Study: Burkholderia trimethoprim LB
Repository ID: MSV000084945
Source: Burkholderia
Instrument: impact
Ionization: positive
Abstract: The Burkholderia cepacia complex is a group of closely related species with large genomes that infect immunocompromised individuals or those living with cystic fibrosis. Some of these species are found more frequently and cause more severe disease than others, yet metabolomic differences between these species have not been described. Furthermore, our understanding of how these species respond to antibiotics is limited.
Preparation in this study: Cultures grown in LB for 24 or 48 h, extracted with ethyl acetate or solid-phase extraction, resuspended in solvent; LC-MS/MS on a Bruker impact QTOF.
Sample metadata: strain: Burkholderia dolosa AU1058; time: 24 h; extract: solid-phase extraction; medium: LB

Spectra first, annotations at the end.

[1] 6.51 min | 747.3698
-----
	70.0640 : 41
	86.0962 : 26 [C5H12N+]
	116.0711 : 16 [C5H10NO2+]
	120.0807 : 6
	136.0764 : 7 [C8H10NO+]
	211.1467 : 6
	217.1343 : 6 [C13H17N2O+]
	229.1549 : 7
	231.1141 : 5 [C13H15N2O2+]
	233.1292 : 100 [C13H17N2O2+]
	234.1322 : 14
	261.1247 : 30 [C14H17N2O3+]
	262.1271 : 4
	279.1347 : 11
	344.1846 : 7
	372.1911 : 5
	376.1878 : 41 [C19H26N3O5+]
	377.1905 : 9
	562.8211 : 5
	632.3077 : 24 [C34H42N5O7+]
	633.3131 : 9
	747.3690 : 28 [precursor]
-----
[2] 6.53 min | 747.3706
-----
	70.0642 : 41
	86.0962 : 19 [C5H12N+]
	116.0706 : 14 [C5H10NO2+]
	136.0758 : 9 [C8H10NO+]
	183.1499 : 6
	211.1452 : 5 [C11H19N2O2+]
	215.1393 : 5 [C10H19N2O3+]
	229.1552 : 8
	233.1291 : 100 [C13H17N2O2+]
	234.1318 : 15
	244.1292 : 6 [C10H18N3O4+]
	245.1295 : 6 [C14H17N2O2+]
	261.1244 : 29 [C14H17N2O3+]
	262.1270 : 5
	279.1363 : 12 [C15H15N6+]
	344.1835 : 11
	376.1876 : 49 [C19H26N3O5+]
	377.1902 : 10
	604.3118 : 6
	632.3068 : 27 [C34H42N5O7+]
	633.3110 : 10
	747.3697 : 25 [precursor]
-----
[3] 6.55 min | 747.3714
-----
	70.0642 : 42
	86.0961 : 25 [C5H12N+]
	116.0704 : 14 [C5H10NO2+]
	136.0763 : 8 [C8H10NO+]
	211.1441 : 6 [C11H19N2O2+]
	217.1338 : 6 [C13H17N2O+]
	229.1552 : 9
	233.1291 : 100 [C13H17N2O2+]
	234.1324 : 14
	244.1306 : 10 [C10H18N3O4+]
	245.1292 : 7 [C14H17N2O2+]
	261.1244 : 32 [C14H17N2O3+]
	262.1280 : 6
	279.1354 : 12
	344.1837 : 7
	376.1872 : 52 [C19H26N3O5+]
	377.1902 : 9
	604.3120 : 6
	632.3078 : 32 [C34H42N5O7+]
	633.3101 : 13
	744.8863 : 5
	747.3695 : 29 [precursor]
-----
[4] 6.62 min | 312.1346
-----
	129.0698 : 5 [C10H9+]
	144.0817 : 5 [C10H10N+]
	146.0607 : 7 [C9H8NO+]
	156.0813 : 33 [C11H10N+]
	168.0808 : 7 [C12H10N+]
	188.0719 : 8 [C11H10NO2+]
	194.0971 : 14 [C14H12N+]
	222.0910 : 7 [C15H12NO+ (C2H6N2O2 lost)]
	295.1085 : 37 [C17H15N2O3+ (NH3 lost)]
	296.1114 : 9
	312.1349 : 100 [precursor]
-----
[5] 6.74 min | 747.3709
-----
	70.0641 : 45
	86.0962 : 23 [C5H12N+]
	116.0704 : 15 [C5H10NO2+]
	136.0758 : 8 [C8H10NO+]
	183.1502 : 11
	211.1448 : 7 [C11H19N2O2+]
	215.1393 : 7 [C10H19N2O3+]
	217.1339 : 7 [C13H17N2O+]
	229.1553 : 16
	230.1145 : 8 [C9H16N3O4+]
	233.1291 : 100 [C13H17N2O2+]
	234.1325 : 11
	261.1239 : 31 [C14H17N2O3+]
	279.1340 : 11 [C14H19N2O4+]
	344.1834 : 9 [C15H26N3O6+]
	376.1877 : 50 [C19H26N3O5+]
	377.1889 : 9
	632.3054 : 27
	633.3089 : 12
	744.8839 : 13
	745.3874 : 11
	747.3703 : 25 [precursor]
-----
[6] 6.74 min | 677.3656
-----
	70.0641 : 55
	86.0962 : 15 [C5H12N+]
	116.0705 : 10 [C5H10NO2+]
	120.0810 : 17
	127.0868 : 32 [C6H11N2O+]
	155.0822 : 48 [C7H11N2O2+]
	183.1497 : 100
	184.1526 : 8
	211.1450 : 43 [C11H19N2O2+]
	212.1186 : 22 [C13H14N3+]
	217.1341 : 18 [C13H17N2O+]
	229.1548 : 26
	244.1294 : 11 [C10H18N3O4+]
	245.1295 : 12 [C14H17N2O2+]
	279.1703 : 9 [C15H23N2O3+]
	284.1404 : 17 [C16H18N3O2+]
	302.1503 : 9 [C16H20N3O3+]
	325.2045 : 11
	353.1994 : 8
	376.2226 : 25
	675.8429 : 7
	677.3636 : 94 [precursor]
-----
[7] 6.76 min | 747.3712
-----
	70.0642 : 62
	86.0957 : 25 [C5H12N+]
	116.0704 : 14 [C5H10NO2+]
	136.0763 : 10 [C8H10NO+]
	183.1494 : 13
	211.1447 : 10 [C11H19N2O2+]
	217.1346 : 13 [C13H17N2O+]
	226.1556 : 10 [C11H20N3O2+]
	229.1548 : 16
	233.1292 : 100 [C13H17N2O2+]
	234.1330 : 13
	245.1299 : 11 [C14H17N2O2+]
	261.1245 : 27 [C14H17N2O3+]
	279.1338 : 13 [C14H19N2O4+]
	344.1830 : 14 [C15H26N3O6+]
	376.1866 : 52 [C19H26N3O5+]
	632.3077 : 28 [C34H42N5O7+]
	633.3109 : 11
	744.3826 : 11
	744.8848 : 27
	745.3884 : 13
	747.3699 : 22 [precursor]
-----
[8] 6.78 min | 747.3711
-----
	70.0646 : 61 [C4H8N+]
	86.0961 : 24 [C5H12N+]
	116.0706 : 17 [C5H10NO2+]
	183.1507 : 11
	199.1087 : 10 [C9H15N2O3+]
	211.1451 : 14 [C11H19N2O2+]
	217.1344 : 16 [C13H17N2O+]
	226.1562 : 12 [C11H20N3O2+]
	227.1024 : 11 [C10H15N2O4+]
	229.1553 : 14
	233.1295 : 100 [C13H17N2O2+]
	234.1331 : 15
	245.1265 : 12
	261.1248 : 30 [C14H17N2O3+]
	279.1354 : 11
	344.1831 : 19 [C15H26N3O6+]
	376.1871 : 51 [C19H26N3O5+]
	632.3073 : 29 [C34H42N5O7+]
	744.3840 : 16
	744.8845 : 27
	745.3873 : 18
	747.3691 : 20 [precursor]
-----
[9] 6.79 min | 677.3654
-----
	70.0642 : 56
	86.0960 : 16 [C5H12N+]
	116.0704 : 10 [C5H10NO2+]
	120.0813 : 19
	127.0869 : 32 [C6H11N2O+]
	155.0817 : 56 [C7H11N2O2+]
	183.1500 : 99
	184.1524 : 10
	211.1446 : 37 [C11H19N2O2+]
	212.1188 : 22 [C13H14N3+]
	217.1347 : 23 [C13H17N2O+]
	229.1555 : 28
	244.1294 : 7 [C10H18N3O4+]
	245.1286 : 13 [C14H17N2O2+]
	279.1716 : 8 [C15H23N2O3+]
	284.1400 : 18 [C16H18N3O2+]
	302.1496 : 9
	325.2020 : 16
	353.1978 : 9
	376.2232 : 27 [C20H30N3O4+]
	377.2263 : 7
	677.3642 : 100 [precursor]
-----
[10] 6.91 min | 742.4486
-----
	70.0642 : 30
	86.0960 : 17 [C5H12N+]
	120.0813 : 14
	127.0866 : 28 [C6H11N2O+]
	155.0817 : 57 [C7H11N2O2+]
	183.1498 : 88
	184.1529 : 9
	211.1446 : 90 [C11H19N2O2+]
	212.1482 : 11
	217.1344 : 16 [C13H17N2O+]
	231.1708 : 23 [C11H23N2O3+]
	233.1290 : 12 [C13H17N2O2+]
	245.1282 : 17 [C14H17N2O2+]
	274.1556 : 9 [C15H20N3O2+]
	284.1397 : 25 [C16H18N3O2+]
	302.1502 : 15 [C16H20N3O3+]
	324.2285 : 17 [C17H30N3O3+]
	370.2125 : 8 [C21H28N3O3+]
	371.2100 : 10
	399.2032 : 12
	441.3072 : 13 [C22H41N4O5+]
	742.4476 : 100 [precursor]
-----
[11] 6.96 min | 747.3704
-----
	70.0642 : 35
	86.0961 : 23 [C5H12N+]
	116.0710 : 13 [C5H10NO2+]
	136.0762 : 6 [C8H10NO+]
	233.1294 : 100 [C13H17N2O2+]
	234.1325 : 14
	261.1245 : 29 [C14H17N2O3+]
	279.1347 : 11
	372.1919 : 4 [C20H26N3O4+]
	376.1871 : 45 [C19H26N3O5+]
	377.1911 : 9
	604.3140 : 4 [C33H42N5O6+]
	632.3069 : 27 [C34H42N5O7+]
	633.3110 : 10
	747.3707 : 20 [precursor]
-----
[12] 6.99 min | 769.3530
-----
	70.0640 : 6
	86.0960 : 2 [C5H12N+]
	110.0717 : 4 [C5H8N3+]
	183.1497 : 3
	211.1449 : 3 [C11H19N2O2+]
	226.1195 : 4 [C10H16N3O3+]
	229.1553 : 2
	230.1145 : 2 [C9H16N3O4+]
	233.1295 : 3 [C13H17N2O2+]
	244.1308 : 2
	245.1251 : 3 [C9H17N4O4+]
	263.1415 : 2 [C17H20NaO+]
	301.1163 : 2
	340.1635 : 5
	398.1695 : 4
	445.2563 : 2
	473.2755 : 2
	509.2388 : 3
	626.2939 : 4
	672.3013 : 10
	673.3048 : 3
	769.3522 : 100 [precursor]
-----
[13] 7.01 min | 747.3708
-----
	70.0641 : 32
	86.0959 : 21 [C5H12N+]
	116.0707 : 11 [C5H10NO2+]
	136.0759 : 6 [C8H10NO+]
	233.1290 : 100 [C13H17N2O2+]
	234.1320 : 15
	261.1238 : 28 [C14H17N2O3+]
	262.1266 : 5
	279.1351 : 10
	372.1925 : 4 [C20H26N3O4+]
	376.1867 : 55 [C19H26N3O5+]
	377.1899 : 12
	469.2452 : 4
	604.3116 : 6
	632.3068 : 30 [C34H42N5O7+]
	633.3094 : 11
	747.3694 : 24 [precursor]
-----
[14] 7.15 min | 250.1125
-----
	134.0470 : 44 [C5H4N5+]
	165.0243 : 16 [C6H5N4S+ (C5H11N lost)]
	182.0504 : 100 [C6H8N5S+ (C5H8 lost)]
	183.0535 : 10
	184.0453 : 5
	194.0502 : 10 [C7H8N5S+ (C4H8 lost)]
	250.1132 : 82 [precursor]
-----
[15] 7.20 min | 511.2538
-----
	70.0646 : 19 [C4H8N+]
	86.0956 : 8
	110.0717 : 7 [C5H8N3+]
	116.0709 : 4 [C5H10NO2+]
	130.0658 : 17 [C9H8N+]
	136.0755 : 5 [C8H10NO+]
	227.1187 : 100 [C14H15N2O+]
	228.1223 : 15
	229.1555 : 22
	255.1137 : 95 [C15H15N2O2+]
	256.1165 : 16
	283.1083 : 55 [C16H15N2O3+]
	284.1129 : 8
	380.1603 : 15 [C21H22N3O4+]
-----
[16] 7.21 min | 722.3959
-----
	70.0638 : 13
	72.0801 : 8 [C4H10N+]
	116.0700 : 4 [C5H10NO2+]
	169.1345 : 10 [C9H17N2O+]
	171.1136 : 10 [C8H15N2O2+]
	183.1504 : 4
	197.1300 : 13 [C7H18FN2O3+]
	199.1086 : 18 [C9H15N2O3+]
	199.1448 : 6 [C10H19N2O2+]
	211.1430 : 5
	215.1412 : 4 [C8H16FN6+]
	227.1042 : 6 [C11H11N6+]
	229.1552 : 10
	230.1144 : 12 [C10H12N7+]
	244.1300 : 4 [C11H14N7+]
	296.1979 : 12 [C15H26N3O3+]
	298.1765 : 26
	344.1823 : 11
	397.2451 : 17 [C20H29N8O+]
	398.2469 : 5
	496.3155 : 6
	722.3961 : 100 [precursor]
-----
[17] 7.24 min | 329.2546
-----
	70.0641 : 13
	71.0844 : 1
	72.0798 : 3
	81.0690 : 3
	85.1005 : 2 [C6H13+ from *CCCCCC]
	95.0851 : 3 [C7H11+]
	97.0763 : 2 [C5H9N2+]
	112.0873 : 9 [C5H10N3+]
	114.1024 : 3 [C5H12N3+]
	115.0870 : 5 [C5H11N2O+]
	116.0709 : 19 [C5H10NO2+]
	117.0742 : 2
	130.0978 : 5 [C5H12N3O+]
	144.0446 : 4
	155.1433 : 2 [C10H19O+ from *C(=O)CCCCCCCCC]
	158.0925 : 16 [C6H12N3O2+ from *C(CCCN=C(N)N)C(=O)O]
	159.0953 : 1
	172.1703 : 2 [C10H22NO+ from *NC(=O)CCCCCCCCC]
	175.1198 : 13 [C6H15N4O2+ from *NC(CCCN=C(N)N)C(=O)O]
	270.2072 : 5 [C15H28NO3+ from *CCCC(NC(=O)CCCCCCCCC)C(=O)O]
	312.2285 : 3 [C16H30N3O3+ (NH3 lost)]
	329.2545 : 100 [precursor]
-----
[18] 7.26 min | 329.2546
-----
	70.0640 : 14
	71.0845 : 1
	72.0803 : 3 [C4H10N+]
	81.0691 : 2 [C6H9+]
	85.1007 : 2 [C6H13+ from *CCCCCC]
	95.0855 : 4 [C7H11+]
	97.0761 : 2 [C5H9N2+]
	112.0869 : 9 [C5H10N3+]
	114.1026 : 3 [C5H12N3+]
	115.0866 : 5 [C5H11N2O+]
	116.0706 : 19 [C5H10NO2+]
	130.0977 : 5 [C5H12N3O+]
	144.0448 : 3
	155.1440 : 2 [C10H19O+ from *C(=O)CCCCCCCCC]
	158.0925 : 17 [C6H12N3O2+ from *C(CCCN=C(N)N)C(=O)O]
	159.0950 : 1
	172.1701 : 2 [C10H22NO+ from *NC(=O)CCCCCCCCC]
	175.1192 : 12 [C6H15N4O2+ from *NC(CCCN=C(N)N)C(=O)O]
	226.2174 : 1 [C14H28NO+]
	270.2071 : 5 [C15H28NO3+ from *CCCC(NC(=O)CCCCCCCCC)C(=O)O]
	312.2273 : 4
	329.2548 : 100 [precursor]
-----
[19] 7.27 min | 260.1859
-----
	74.0594 : 28 [C3H8NO+]
	84.0439 : 5 [C4H6NO+]
	88.0385 : 12 [C3H6NO2+]
	102.0551 : 16 [C4H8NO2+]
	116.0708 : 28 [C5H10NO2+]
	127.1117 : 21 [C8H15O+]
	134.0813 : 100 [C5H12NO3+]
	135.0850 : 5
	228.1598 : 13 [C12H22NO3+ (CH4O lost)]
	242.1762 : 50 [C13H24NO3+ (H2O lost)]
	243.1796 : 7
	260.1860 : 7 [precursor]
-----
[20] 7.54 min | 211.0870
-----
	70.0641 : 3
	86.0954 : 2
	98.0608 : 3
	115.0552 : 3
	166.0648 : 2 [C12H8N+ (CH3NO lost)]
	167.0607 : 9 [C11H7N2+ (C2H4O lost)]
	168.0670 : 3
	169.0769 : 44 [C11H9N2+ (C2H2O lost)]
	170.0809 : 6
	192.0678 : 2
	193.0766 : 36 [C13H9N2+ (H2O lost)]
	194.0795 : 5
	211.0874 : 100 [precursor]
-----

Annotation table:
1 (747.3698): Likely formula C39H50N6O9 ([M+H]+, ion C39H51N6O9+). Likely class: Polypeptides.
Chance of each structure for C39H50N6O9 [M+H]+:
- CC(C)CC(NC(=O)C(Cc1ccccc1)NC(=O)C1CCC(=O)N1)C(=O)N1CCCC1C(=O)NC(Cc1ccc(O)cc1)C(=O)N1CCCC1C(=O)O (in silico) 16%
- other 84%
2 (747.3706): Likely formula C39H50N6O9 ([M+H]+, ion C39H51N6O9+). Likely class: Polypeptides.
Chance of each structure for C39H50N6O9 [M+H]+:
- CC(C)CC(NC(=O)C(Cc1ccccc1)NC(=O)C1CCC(=O)N1)C(=O)N1CCCC1C(=O)NC(Cc1ccc(O)cc1)C(=O)N1CCCC1C(=O)O (in silico) 16%
- other 84%
3 (747.3714): Likely formula C39H50N6O9 ([M+H]+, ion C39H51N6O9+). Likely class: Polypeptides.
Chance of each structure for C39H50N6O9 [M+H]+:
- CC(C)CC(NC(=O)C(Cc1ccccc1)NC(=O)C1CCC(=O)N1)C(=O)N1CCCC1C(=O)NC(Cc1ccc(O)cc1)C(=O)N1CCCC1C(=O)O (in silico) 16%
- other 84%
4 (312.1346): Composition C17H18N3O3+; not identified further.
5 (747.3709): Likely formula C39H50N6O9 ([M+H]+, ion C39H51N6O9+). Likely class: Polypeptides.
Chance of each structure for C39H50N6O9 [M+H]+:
- CC(C)CC(NC(=O)C(Cc1ccccc1)NC(=O)C1CCC(=O)N1)C(=O)N1CCCC1C(=O)NC(Cc1ccc(O)cc1)C(=O)N1CCCC1C(=O)O (in silico) 16%
- other 84%
6 (677.3656): Likely formula C36H48N6O7 ([M+H]+, ion C36H49N6O7+). Likely class: Polypeptides.
Chance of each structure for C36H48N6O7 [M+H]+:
- CC(C)CC(NC(=O)C1CCCN1C(=O)C(Cc1ccccc1)NC(=O)C1CCCN1C(=O)CN)C(=O)NC(Cc1ccccc1)C(=O)O (in silico) 11%
- CCC(C)C(NC(=O)C1CCCN1C(=O)C(Cc1ccccc1)NC(=O)C1CCCN1C(=O)CN)C(=O)NC(Cc1ccccc1)C(=O)O (in silico) 5%
- other 84%
7 (747.3712): Likely formula C39H50N6O9 ([M+H]+, ion C39H51N6O9+). Likely class: Polypeptides.
Chance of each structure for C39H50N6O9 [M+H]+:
- CC(C)CC(NC(=O)C(Cc1ccccc1)NC(=O)C1CCC(=O)N1)C(=O)N1CCCC1C(=O)NC(Cc1ccc(O)cc1)C(=O)N1CCCC1C(=O)O (in silico) 16%
- other 84%
8 (747.3711): Likely formula C39H50N6O9 ([M+H]+, ion C39H51N6O9+).
Chance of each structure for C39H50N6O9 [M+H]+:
- CC(C)CC(NC(=O)C(Cc1ccccc1)NC(=O)C1CCC(=O)N1)C(=O)N1CCCC1C(=O)NC(Cc1ccc(O)cc1)C(=O)N1CCCC1C(=O)O (in silico) 16%
- other 84%
9 (677.3654): Likely formula C36H48N6O7 ([M+H]+, ion C36H49N6O7+).
Chance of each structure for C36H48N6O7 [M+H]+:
- CC(C)CC(NC(=O)C1CCCN1C(=O)C(Cc1ccccc1)NC(=O)C1CCCN1C(=O)CN)C(=O)NC(Cc1ccccc1)C(=O)O (in silico) 11%
- CCC(C)C(NC(=O)C1CCCN1C(=O)C(Cc1ccccc1)NC(=O)C1CCCN1C(=O)CN)C(=O)NC(Cc1ccccc1)C(=O)O (in silico) 5%
- other 84%
10 (742.4486): Likely formula C38H59N7O8 ([M+H]+, ion C38H60N7O8+). Likely class: Polypeptides.
Chance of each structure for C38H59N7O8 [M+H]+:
- CCC(C)C(NC(=O)C(NC(=O)C1CCCN1C(=O)C(Cc1ccccc1)NC(=O)C1CCCN1C(=O)CN)C(C)CC)C(=O)NC(C(=O)O)C(C)C 48%
- CCC(C)C(NC(=O)C1CCCN1C(=O)C(Cc1ccccc1)NC(=O)C1CCCN1C(=O)CN)C(=O)NC(CC(C)C)C(=O)NC(C(=O)O)C(C)C 12%
- other 40%
11 (747.3704): Likely formula C39H50N6O9 ([M+H]+, ion C39H51N6O9+). Likely class: Polypeptides.
Chance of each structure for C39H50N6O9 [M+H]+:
- CC(C)CC(NC(=O)C(Cc1ccccc1)NC(=O)C1CCC(=O)N1)C(=O)N1CCCC1C(=O)NC(Cc1ccc(O)cc1)C(=O)N1CCCC1C(=O)O (in silico) 16%
- other 84%
12 (769.3530): Likely formula C39H50N6O9 ([M+Na]+, ion C39H50N6NaO9+). Likely class: Polypeptides. Another ion of the same compound would help confirm this.
13 (747.3708): Likely formula C39H50N6O9 ([M+H]+, ion C39H51N6O9+). Likely class: Polypeptides.
Chance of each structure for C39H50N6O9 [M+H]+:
- CC(C)CC(NC(=O)C(Cc1ccccc1)NC(=O)C1CCC(=O)N1)C(=O)N1CCCC1C(=O)NC(Cc1ccc(O)cc1)C(=O)N1CCCC1C(=O)O (in silico) 16%
- other 84%
14 (250.1125): Likely formula C11H15N5S ([M+H]+, ion C11H16N5S+).
Chance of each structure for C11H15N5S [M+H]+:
- N-(3-methylbut-2-enyl)-2-methylsulfanyl-7H-purin-6-amine, CSc1nc(NCC=C(C)C)c2[nH]cnc2n1 34%
- other 66%
15 (511.2538): Likely formula C27H34N4O6 ([M+H]+, ion C27H35N4O6+).
16 (722.3959): Best formula C40H48FN9O3 as [M+H]+; not identified further.
17 (329.2546): Putatively C10:0 N-Acyl Arginine (C16H32N4O3, [M+H]+): CCCCCCCCCC(=O)NC(CCCN=C(N)N)C(=O)O
18 (329.2546): Neutral formula C16H32N4O3 ([M+H]+); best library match C10:0 N-Acyl Arginine, SMILES C(CCC(NC(=O)CCCCCCCCC)C(=O)O)N=C(N)N.
19 (260.1859): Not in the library, but it fragments like Thr-C8:0 (CCCCCCCC(=O)NC(C(=O)O)C(C)O) offset by +14.0157 = +CH2. Ion C13H26NO4+, neutral C13H25NO4. Treat the relationship as a lead only.
20 (211.0870): [M+H]+ of 1-acetyl beta carboline (C13H10N2O); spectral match. [nH]1c2ccccc2c2ccnc(C(C)=O)c12
